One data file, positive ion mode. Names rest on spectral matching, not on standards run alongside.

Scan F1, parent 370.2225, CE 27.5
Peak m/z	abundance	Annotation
85.0291	3	C4H5O2+
110.0968	3	C7H12N+
124.1123	4	C8H14N+
136.1120	6	C9H14N+
162.1277	6	C11H16N+
177.0547	3	C10H9O3+
178.0581	4
236.1642	6	C14H22NO2+
238.1433	3	C13H20NO3+
264.1593	50	C15H22NO3+
265.1629	4
268.1903	3	C15H26NO3+
296.1853	5	C16H26NO4+ (C3H6O2 lost)
320.1850	2	C18H26NO4+ (CH6O2 lost)
338.1960	8	C18H28NO5+ (CH4O lost)
352.2116	38	C19H30NO5+ (H2O lost)
353.2157	4
370.2222	100	C19H32NO6+ precursor
Call: Ion C19H32NO6+, likely [M+H]+ of C19H31NO6; structure open.

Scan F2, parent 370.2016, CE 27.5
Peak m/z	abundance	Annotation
200.1074	5	C13H14NO+
208.1120	5	C15H14N+
209.1201	4	C15H15N+•
236.1070	11	C16H14NO+
237.1147	12	C16H15NO+•
238.1225	6	C16H16NO+
240.1382	5	C16H18NO+
250.1223	7	C17H16NO+
264.1749	9	C19H22N+
266.1897	6	C19H24N+
268.1336	5	C17H18NO2+
272.1644	5	C17H22NO2+ (C5H6O2 lost)
292.1701	5	C20H22NO+ (C2H6O3 lost)
294.1852	41	C20H24NO+ (C2H4O3 lost)
324.1957	8	C21H26NO2+ (CH2O2 lost)
326.2114	33	C21H28NO2+ (CO2 lost)
352.1908	15	C22H26NO3+ (H2O lost)
370.2012	100	C22H28NO4+ precursor
Call: Composition C22H28NO4+; not identified further.

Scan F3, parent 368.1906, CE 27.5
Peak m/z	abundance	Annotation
61.0291	4	C2H5O2+
69.0343	21	C4H5O+
73.0291	5	C3H5O2+
81.0342	15	C5H5O+
85.0290	75	C4H5O2+
87.0447	22	C4H7O2+
91.0395	4
97.0289	16	C5H5O2+
99.0443	5	C5H7O2+
109.0287	12	C6H5O2+
115.0393	100	C5H7O3+
127.0392	32	C6H7O3+
133.0497	35	C5H9O4+
145.0496	47	C6H9O4+
163.0603	9	C6H11O5+
207.0654	5
259.0816	12
277.0916	24
Call: Ion C15H30NO9+, likely [M+NH4]+ of C15H26O9; structure open.

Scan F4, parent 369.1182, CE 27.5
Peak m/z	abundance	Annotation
89.0391	7	C7H5+
117.0338	22	C8H5O+
145.0284	51	C9H5O2+
149.0597	8	C9H9O2+
177.0546	100	C10H9O3+
178.0580	4
Call: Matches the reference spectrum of 4-Feruloylquinic acid. Formula C17H20O9, ion [M+H]+, structure COc1cc(C=CC(=O)OC2C(O)CC(O)(C(=O)O)CC2O)ccc1O. Could also be 3-O-Feruloylquinic acid (COc1cc(C=CC(=O)OC2CC(O)(C(=O)O)CC(O)C2O)ccc1O). Class: Organic oxygen compounds > Organooxygen compounds.

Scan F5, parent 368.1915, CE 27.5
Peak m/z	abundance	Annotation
57.0344	3
61.0293	4	C2H5O2+
69.0343	18	C4H5O+
73.0292	3
81.0341	10	C5H5O+
85.0291	58	C4H5O2+
87.0447	25	C4H7O2+
97.0289	15	C5H5O2+
99.0446	4
109.0289	9	C6H5O2+
115.0393	100	C5H7O3+
127.0392	29	C6H7O3+
133.0497	32	C5H9O4+
145.0496	31	C6H9O4+
163.0603	8	C6H11O5+
259.0820	8
277.0920	20
Call: Ion C15H30NO9+, likely [M+NH4]+ of C15H26O9; structure open.

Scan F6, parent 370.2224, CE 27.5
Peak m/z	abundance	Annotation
57.0344	6	C3H5O+
61.0293	3	C2H5O2+
85.0291	12	C4H5O2+
110.0968	2	C7H12N+
117.0549	4	C5H9O3+
124.1121	2	C8H14N+
136.1120	6	C9H14N+
162.1277	4	C11H16N+
236.1644	13	C14H22NO2+
252.1596	3	C14H22NO3+
254.1752	9	C14H24NO3+
264.1593	2	C15H22NO3+
278.1750	18	C16H24NO3+ (C3H8O3 lost)
296.1854	2	C16H26NO4+ (C3H6O2 lost)
320.1861	4	C18H26NO4+ (CH6O2 lost)
338.1959	3	C18H28NO5+ (CH4O lost)
352.2117	12	C19H30NO5+ (H2O lost)
370.2224	100	C19H32NO6+ precursor
Call: Composition C19H32NO6+; not identified further.

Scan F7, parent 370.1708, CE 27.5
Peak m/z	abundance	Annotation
69.0343	22	C4H5O+
73.0290	8	C3H5O2+
81.0341	12	C5H5O+
85.0290	81	C4H5O2+
85.0657	8	C5H9O+
87.0447	29	C4H7O2+
97.0288	21	C5H5O2+
99.0444	6	C5H7O2+
109.0288	12	C6H5O2+
115.0393	100	C5H7O3+
127.0392	33	C6H7O3+
133.0497	41	C5H9O4+
145.0496	41	C6H9O4+
159.1020	12	C8H15O3+
163.0598	12	C6H11O5+
259.0818	13	C11H15O7+
277.0916	34	C11H17O8+ (C3H11NO2 lost)
370.1693	7	C14H28NO10+ precursor
Call: Ion C14H28NO10+, likely [M+NH4]+ of C14H24O10; structure open.

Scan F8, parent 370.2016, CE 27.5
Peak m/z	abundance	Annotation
200.1074	5	C13H14NO+
208.1120	5	C15H14N+
209.1201	4	C15H15N+•
236.1070	11	C16H14NO+
237.1147	12	C16H15NO+•
238.1225	6	C16H16NO+
240.1382	5	C16H18NO+
250.1223	7	C17H16NO+
264.1749	9	C19H22N+
266.1897	6	C19H24N+
268.1336	5	C17H18NO2+
272.1644	5	C17H22NO2+ (C5H6O2 lost)
292.1701	5	C20H22NO+ (C2H6O3 lost)
294.1852	41	C20H24NO+ (C2H4O3 lost)
324.1957	8	C21H26NO2+ (CH2O2 lost)
326.2114	33	C21H28NO2+ (CO2 lost)
352.1908	15	C22H26NO3+ (H2O lost)
370.2012	100	C22H28NO4+ precursor
Call: Composition C22H28NO4+; not identified further.

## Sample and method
Organism listed for the study: Stemona japonica
Acquired on: Q Exactive
Study: Reference metabolome of Stemona japonica, several tissues, redundant spectra removed
